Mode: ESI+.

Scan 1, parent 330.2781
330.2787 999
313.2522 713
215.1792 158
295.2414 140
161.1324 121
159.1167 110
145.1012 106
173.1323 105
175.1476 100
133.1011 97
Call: Composition C22H36NO+; not identified further. Confidence 0.99. Retention time: 1325 s.
Peaks: m/z 133.1011 C10H13+ loss of C12H23NO | m/z 145.1012 C11H13+ loss of C11H23NO | m/z 159.1167 C12H15+ loss of C10H21NO | m/z 161.1324 C12H17+ loss of C10H19NO | m/z 173.1323 C13H17+ loss of C9H19NO | m/z 175.1476 C13H19+ loss of C9H17NO | m/z 215.1792 C16H23+ loss of C6H13NO | m/z 295.2414 C22H31+ loss of H2O + NH3 | m/z 313.2522 C22H33O+ loss of NH3 | m/z 330.2787 precursor

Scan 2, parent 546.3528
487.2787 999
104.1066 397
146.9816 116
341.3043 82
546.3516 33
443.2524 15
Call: [M+Na]+ of LPC 18:0, C26H54NO7P; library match, given at the level the spectrum supports. Retention time: 1428 s.
Peaks: m/z 104.1066 C5H14NO+ | m/z 146.9816 C2H5NaO4P+ | m/z 341.3043 C21H41O3+ | m/z 443.2524 C21H41NaO6P+ loss of C5H13NO | m/z 487.2787 C23H45NaO7P+ loss of C3H9N | m/z 546.3516 precursor

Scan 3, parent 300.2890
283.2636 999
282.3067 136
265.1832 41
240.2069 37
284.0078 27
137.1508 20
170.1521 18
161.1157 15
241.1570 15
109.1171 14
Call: Composition C18H38NO2+; not identified further. Confidence 0.99. Retention time: 1705 s.
Peaks: m/z 283.2636 C18H35O2+ loss of NH3

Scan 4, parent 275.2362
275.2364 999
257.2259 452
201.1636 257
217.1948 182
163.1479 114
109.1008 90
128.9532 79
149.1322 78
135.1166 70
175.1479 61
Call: Composition C19H31O+; not identified further. Confidence 1.00. Retention time: 1767 s.
Peaks: m/z 109.1008 C8H13+ loss of C11H18O | m/z 135.1166 C10H15+ loss of C9H16O | m/z 149.1322 C11H17+ loss of C8H14O | m/z 163.1479 C12H19+ loss of C7H12O | m/z 175.1479 C13H19+ loss of C6H12O | m/z 201.1636 C15H21+ loss of C4H10O | m/z 217.1948 C16H25+ loss of C3H6O | m/z 257.2259 C19H29+ loss of H2O | m/z 275.2364 precursor

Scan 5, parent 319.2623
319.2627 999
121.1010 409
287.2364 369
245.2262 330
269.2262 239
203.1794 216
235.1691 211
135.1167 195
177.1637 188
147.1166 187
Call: FA 20:4 methyl ester, C21H34O2, [M+H]+ (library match). Retention time: 1946 s.
Peaks: m/z 121.1010 C9H13+ loss of C12H22O2 | m/z 135.1167 C10H15+ loss of C11H20O2 | m/z 147.1166 C11H15+ loss of C10H20O2 | m/z 177.1637 C13H21+ loss of C8H14O2 | m/z 203.1794 C15H23+ loss of C6H12O2 | m/z 235.1691 C15H23O2+ loss of C6H12 | m/z 245.2262 C18H29+ loss of C3H6O2 | m/z 269.2262 C20H29+ loss of CH6O2 | m/z 287.2364 C20H31O+ loss of CH4O | m/z 319.2627 precursor

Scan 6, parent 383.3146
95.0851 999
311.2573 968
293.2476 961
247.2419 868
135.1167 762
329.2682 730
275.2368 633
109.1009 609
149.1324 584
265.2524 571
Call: Composition C23H43O4+; not identified further. Confidence 0.98. Retention time: 2104 s.
Peaks: m/z 95.0851 C7H11+ | m/z 109.1009 C8H13+ | m/z 135.1167 C10H15+ | m/z 149.1324 C11H17+ | m/z 247.2419 C18H31+ loss of C5H12O4 | m/z 265.2524 C18H33O+ loss of C5H10O3 | m/z 293.2476 C19H33O2+ loss of C4H10O2 | m/z 311.2573 C19H35O3+ loss of C4H8O | m/z 329.2682 C19H37O4+ loss of C4H6

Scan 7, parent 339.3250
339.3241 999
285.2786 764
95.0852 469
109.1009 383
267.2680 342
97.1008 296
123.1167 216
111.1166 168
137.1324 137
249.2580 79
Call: Composition C22H43O2+; not identified further. Confidence 0.98. Retention time: 2450 s.
Peaks: m/z 95.0852 C7H11+ | m/z 97.1008 C7H13+ | m/z 109.1009 C8H13+ | m/z 111.1166 C8H15+ | m/z 123.1167 C9H15+ | m/z 137.1324 C10H17+ | m/z 249.2580 C18H33+ loss of C4H10O2 | m/z 267.2680 C18H35O+ loss of C4H8O | m/z 285.2786 C18H37O2+ loss of C4H6 | m/z 339.3241 precursor

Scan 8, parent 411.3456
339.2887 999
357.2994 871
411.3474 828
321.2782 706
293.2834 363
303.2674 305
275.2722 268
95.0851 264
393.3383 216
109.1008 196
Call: Best ion formula, uncertain: C25H47O4+. Confidence 0.74. Retention time: 2629 s.
Peaks: m/z 95.0851 C7H11+ | m/z 109.1008 C8H13+ | m/z 275.2722 C20H35+ loss of C5H12O4 | m/z 293.2834 C20H37O+ loss of C5H10O3 | m/z 321.2782 C21H37O2+ loss of C4H10O2 | m/z 339.2887 C21H39O3+ loss of C4H8O | m/z 357.2994 C21H41O4+ loss of C4H6 | m/z 411.3474 precursor

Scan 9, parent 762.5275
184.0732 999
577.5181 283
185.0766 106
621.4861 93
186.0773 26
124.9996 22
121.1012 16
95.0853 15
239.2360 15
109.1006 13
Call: Likely formula C40H76NO10P ([M+H]+, ion C40H77NO10P+). Class: Glycerophospholipids. Confidence 0.98. Retention time: 2985 s.
Peaks: m/z 184.0732 C5H15NO4P+ | m/z 577.5181 C37H69O4+ loss of C3H8NO6P | m/z 621.4861 C34H70O7P+ loss of C6H7NO3

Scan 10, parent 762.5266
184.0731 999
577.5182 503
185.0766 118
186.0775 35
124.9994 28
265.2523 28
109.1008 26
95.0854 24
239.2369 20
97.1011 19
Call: [M+H]+ of PS 34:1, C40H76NO10P (rule-based lipid annotation). Retention time: 3047 s.
Peaks: m/z 577.5182 C37H69O4+ loss of C3H8NO6P

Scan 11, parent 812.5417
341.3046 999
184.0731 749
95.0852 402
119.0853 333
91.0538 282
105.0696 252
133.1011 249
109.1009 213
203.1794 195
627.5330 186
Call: Likely formula C44H78NO10P ([M+H]+, ion C44H79NO10P+). Class: Glycerophospholipids. Confidence 0.99. Retention time: 3048 s.
Peaks: m/z 91.0538 C7H7+ | m/z 95.0852 C7H11+ | m/z 105.0696 C8H9+ | m/z 109.1009 C8H13+ | m/z 119.0853 C9H11+ | m/z 133.1011 C10H13+ | m/z 184.0731 C5H15NO4P+ | m/z 203.1794 C15H23+ | m/z 341.3046 C21H41O3+ | m/z 627.5330 C41H71O4+ loss of C3H8NO6P

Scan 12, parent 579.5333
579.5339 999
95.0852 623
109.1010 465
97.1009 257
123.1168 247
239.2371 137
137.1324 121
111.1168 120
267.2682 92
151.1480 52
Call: Composition C37H71O4+; not identified further. Class: Glycerolipids. Confidence 1.00. Retention time: 3142 s.
Peaks: m/z 95.0852 C7H11+ | m/z 97.1009 C7H13+ | m/z 109.1010 C8H13+ | m/z 111.1168 C8H15+ | m/z 123.1168 C9H15+ | m/z 137.1324 C10H17+ | m/z 151.1480 C11H19+ | m/z 239.2371 C16H31O+ | m/z 267.2682 C18H35O+ | m/z 579.5339 precursor

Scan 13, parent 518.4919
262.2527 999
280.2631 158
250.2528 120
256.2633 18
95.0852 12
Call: Composition C34H64NO2+; not identified further. Confidence 1.00. Retention time: 3203 s.
Peaks: m/z 250.2528 C17H32N+ | m/z 262.2527 C18H32N+ | m/z 280.2631 C18H34NO+

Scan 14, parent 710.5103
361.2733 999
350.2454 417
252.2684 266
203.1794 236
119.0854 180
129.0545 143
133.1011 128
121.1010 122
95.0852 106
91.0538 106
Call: Composition C40H73NO7P+; not identified further. Class: Glycerophospholipids. Confidence 1.00. Retention time: 3236 s.
Peaks: m/z 91.0538 C7H7+ | m/z 95.0852 C7H11+ | m/z 119.0854 C9H11+ | m/z 121.1010 C9H13+ | m/z 129.0545 C6H9O3+ | m/z 133.1011 C10H13+ | m/z 203.1794 C15H23+ | m/z 252.2684 C17H34N+ | m/z 350.2454 C17H37NO4P+ | m/z 361.2733 C23H37O3+

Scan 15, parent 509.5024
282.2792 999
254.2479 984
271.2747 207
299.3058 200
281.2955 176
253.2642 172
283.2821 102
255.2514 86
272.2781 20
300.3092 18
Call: Likely formula C32H64N2O2 ([M+H]+, ion C32H65N2O2+). Confidence 0.94. Retention time: 3261 s.
Peaks: m/z 253.2642 C16H33N2+ | m/z 254.2479 C16H32NO+ | m/z 271.2747 C16H35N2O+ | m/z 281.2955 C18H37N2+ | m/z 282.2792 C18H36NO+ | m/z 299.3058 C18H39N2O+
Possible structures for C32H64N2O2 [M+H]+ (probability): N-[2-(tetradecanoylamino)ethyl]hexadecanamide, CCCCCCCCCCCCCCCC(=O)NCCNC(=O)CCCCCCCCCCCCC: 0.50 | something else: 0.50

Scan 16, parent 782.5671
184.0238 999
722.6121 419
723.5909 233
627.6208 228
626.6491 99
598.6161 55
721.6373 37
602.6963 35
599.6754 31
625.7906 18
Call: [M+H]+ of PC 36:4, C44H80NO8P. Confidence 0.93. Retention time: 3289 s.
Peaks: m/z 184.0238 C7H6NO5+

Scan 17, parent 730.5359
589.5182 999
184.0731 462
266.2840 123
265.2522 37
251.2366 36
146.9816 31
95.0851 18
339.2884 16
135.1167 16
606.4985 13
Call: Composition C40H77NO8P+; not identified further. Confidence 0.99. Retention time: 3321 s.
Peaks: m/z 184.0731 C5H15NO4P+ | m/z 266.2840 C18H36N+ | m/z 589.5182 C38H69O4+ loss of C2H8NO4P

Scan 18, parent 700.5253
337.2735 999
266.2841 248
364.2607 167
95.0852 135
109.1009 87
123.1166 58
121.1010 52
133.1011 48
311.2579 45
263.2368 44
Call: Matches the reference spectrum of PE O-34:3: C39H74NO7P, ion [M+H]+. Compound class: ether phosphatidylethanolamine. Retention time: 3350 s.
Peaks: m/z 95.0852 C7H11+ | m/z 109.1009 C8H13+ | m/z 121.1010 C9H13+ | m/z 123.1166 C9H15+ | m/z 133.1011 C10H13+ | m/z 263.2368 C18H31O+ | m/z 266.2841 C18H36N+ | m/z 337.2735 C21H37O3+ | m/z 364.2607 C18H39NO4P+

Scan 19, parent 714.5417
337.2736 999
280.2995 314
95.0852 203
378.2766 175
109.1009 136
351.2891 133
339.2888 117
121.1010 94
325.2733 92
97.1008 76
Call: Composition C40H77NO7P+; not identified further. Class: Glycerophospholipids. Confidence 0.99. Retention time: 3449 s.
Peaks: m/z 95.0852 C7H11+ | m/z 97.1008 C7H13+ | m/z 109.1009 C8H13+ | m/z 121.1010 C9H13+ | m/z 280.2995 C19H38N+ | m/z 325.2733 C20H37O3+ | m/z 337.2736 C21H37O3+ | m/z 339.2888 C21H39O3+ | m/z 351.2891 C22H39O3+ | m/z 378.2766 C19H41NO4P+

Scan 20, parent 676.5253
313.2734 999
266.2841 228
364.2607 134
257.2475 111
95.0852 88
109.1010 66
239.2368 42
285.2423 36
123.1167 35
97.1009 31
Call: Likely formula C37H74NO7P ([M+H]+, ion C37H75NO7P+). Class: Glycerophospholipids. Confidence 0.99. Retention time: 3460 s.
Peaks: m/z 95.0852 C7H11+ | m/z 109.1010 C8H13+ | m/z 239.2368 C16H31O+ | m/z 257.2475 C16H33O2+ | m/z 266.2841 C18H36N+ | m/z 313.2734 C19H37O3+ | m/z 364.2607 C18H39NO4P+

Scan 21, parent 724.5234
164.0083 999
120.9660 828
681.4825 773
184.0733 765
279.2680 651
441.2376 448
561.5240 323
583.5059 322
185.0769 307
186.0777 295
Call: Composition C39H76NNaO7P+; not identified further. Class: Glycerophospholipids. Confidence 0.95. Retention time: 3479 s.
Peaks: m/z 164.0083 C2H8NNaO4P+ | m/z 279.2680 C19H35O+ | m/z 441.2376 C21H39NaO6P+ | m/z 561.5240 C37H69O3+ loss of C2H7NNaO4P | m/z 583.5059 C37H68NaO3+ loss of C2H8NO4P | m/z 681.4825 C37H71NaO7P+ loss of C2H5N

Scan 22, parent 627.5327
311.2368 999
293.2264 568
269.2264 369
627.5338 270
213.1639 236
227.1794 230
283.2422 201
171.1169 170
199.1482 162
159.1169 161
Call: Composition C41H71O4+; not identified further. Class: Glycerolipids. Confidence 0.99. Retention time: 3674 s.
Peaks: m/z 159.1169 C12H15+ | m/z 171.1169 C13H15+ | m/z 199.1482 C15H19+ | m/z 213.1639 C16H21+ | m/z 227.1794 C17H23+ | m/z 269.2264 C20H29+ | m/z 283.2422 C21H31+ | m/z 293.2264 C22H29+ | m/z 311.2368 C22H31O+ | m/z 627.5338 precursor

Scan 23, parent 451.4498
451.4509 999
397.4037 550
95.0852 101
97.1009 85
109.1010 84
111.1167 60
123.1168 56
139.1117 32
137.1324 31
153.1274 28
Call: Level 4: C30H59O2+. Retention time: 3681 s.
Peaks: m/z 95.0852 C7H11+ | m/z 97.1009 C7H13+ | m/z 109.1010 C8H13+ | m/z 111.1167 C8H15+ | m/z 123.1168 C9H15+ | m/z 137.1324 C10H17+ | m/z 139.1117 C9H15O+ | m/z 153.1274 C10H17O+ | m/z 397.4037 C26H53O2+ loss of C4H6 | m/z 451.4509 precursor

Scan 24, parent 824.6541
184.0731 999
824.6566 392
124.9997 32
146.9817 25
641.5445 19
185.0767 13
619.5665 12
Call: [M+H]+ of PC O-40:4, C48H90NO7P. Confidence 0.93. Retention time: 3688 s.
Peaks: m/z 184.0731 C5H15NO4P+ | m/z 824.6566 precursor

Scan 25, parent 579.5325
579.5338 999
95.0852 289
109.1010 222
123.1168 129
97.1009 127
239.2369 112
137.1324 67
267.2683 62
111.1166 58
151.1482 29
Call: Composition C37H71O4+; not identified further. Class: Glycerolipids. Confidence 1.00. Retention time: 3808 s.
Peaks: m/z 95.0852 C7H11+ | m/z 97.1009 C7H13+ | m/z 109.1010 C8H13+ | m/z 111.1166 C8H15+ | m/z 123.1168 C9H15+ | m/z 137.1324 C10H17+ | m/z 151.1482 C11H19+ | m/z 239.2369 C16H31O+ | m/z 267.2683 C18H35O+ | m/z 579.5338 precursor

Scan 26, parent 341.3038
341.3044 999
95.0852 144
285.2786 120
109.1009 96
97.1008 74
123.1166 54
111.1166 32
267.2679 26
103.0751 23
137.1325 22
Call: Composition C21H41O3+; not identified further. Class: Glycerolipids. Possibly formed in the source. Confidence 1.00. Retention time: 3823 s.
Peaks: m/z 95.0852 C7H11+ | m/z 97.1008 C7H13+ | m/z 103.0751 C5H11O2+ | m/z 109.1009 C8H13+ | m/z 111.1166 C8H15+ | m/z 123.1166 C9H15+ | m/z 137.1325 C10H17+ | m/z 267.2679 C18H35O+ loss of C3H6O2 | m/z 285.2786 C18H37O2+ loss of C3H4O | m/z 341.3044 precursor

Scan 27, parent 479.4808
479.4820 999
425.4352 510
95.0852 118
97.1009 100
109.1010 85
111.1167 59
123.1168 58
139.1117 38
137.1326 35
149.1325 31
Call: Best ion formula, uncertain: C32H63O2+. Confidence 0.58. Retention time: 3835 s.
Peaks: m/z 95.0852 C7H11+ | m/z 97.1009 C7H13+ | m/z 109.1010 C8H13+ | m/z 111.1167 C8H15+ | m/z 123.1168 C9H15+ | m/z 137.1326 C10H17+ | m/z 139.1117 C9H15O+ | m/z 149.1325 C11H17+ | m/z 425.4352 C28H57O2+ loss of C4H6 | m/z 479.4820 precursor

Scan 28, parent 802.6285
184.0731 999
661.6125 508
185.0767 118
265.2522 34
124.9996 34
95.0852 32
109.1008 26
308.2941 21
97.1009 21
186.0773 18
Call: Composition C45H89NO8P+; not identified further. Confidence 0.99. Retention time: 3852 s.
Peaks: m/z 184.0731 C5H15NO4P+ | m/z 661.6125 C43H81O4+ loss of C2H8NO4P

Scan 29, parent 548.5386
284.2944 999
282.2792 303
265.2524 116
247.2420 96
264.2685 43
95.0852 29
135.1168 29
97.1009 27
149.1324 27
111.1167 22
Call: Composition C36H70NO2+; not identified further. Class: Fatty Acyls. Confidence 1.00. Retention time: 3884 s.
Peaks: m/z 247.2420 C18H31+ | m/z 264.2685 C18H34N+ | m/z 265.2524 C18H33O+ | m/z 282.2792 C18H36NO+ | m/z 284.2944 C18H38NO+

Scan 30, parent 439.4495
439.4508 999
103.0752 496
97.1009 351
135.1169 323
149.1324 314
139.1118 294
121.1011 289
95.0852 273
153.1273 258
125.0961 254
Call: Likely formula C29H58O2 ([M+H]+, ion C29H59O2+). Class: Fatty Acyls. Confidence 0.95. Retention time: 3899 s.
Peaks: m/z 95.0852 C7H11+ | m/z 97.1009 C7H13+ | m/z 103.0752 C5H11O2+ | m/z 121.1011 C9H13+ | m/z 125.0961 C8H13O+ | m/z 135.1169 C10H15+ | m/z 139.1118 C9H15O+ | m/z 149.1324 C11H17+ | m/z 153.1273 C10H17O+ | m/z 439.4508 precursor
Possible structures for C29H58O2 [M+H]+ (probability): Methyl octacosanoate, CCCCCCCCCCCCCCCCCCCCCCCCCCCC(=O)OC: 0.24 | ethyl heptacosanoate, CCCCCCCCCCCCCCCCCCCCCCCCCCC(=O)OCC: 0.04 | pentyl tetracosanoate, CCCCCCCCCCCCCCCCCCCCCCCC(=O)OCCCCC: 0.04 | something else: 0.68

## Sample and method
Sample origin: Homo sapiens
MS platform: LTQ Orbitrap Velos
Method: lipidomics, positive mode
Time: 3 hours
Material: Calu-3 2B4 cells
Treatment: MERS-CoV expressing RFP infection
Project: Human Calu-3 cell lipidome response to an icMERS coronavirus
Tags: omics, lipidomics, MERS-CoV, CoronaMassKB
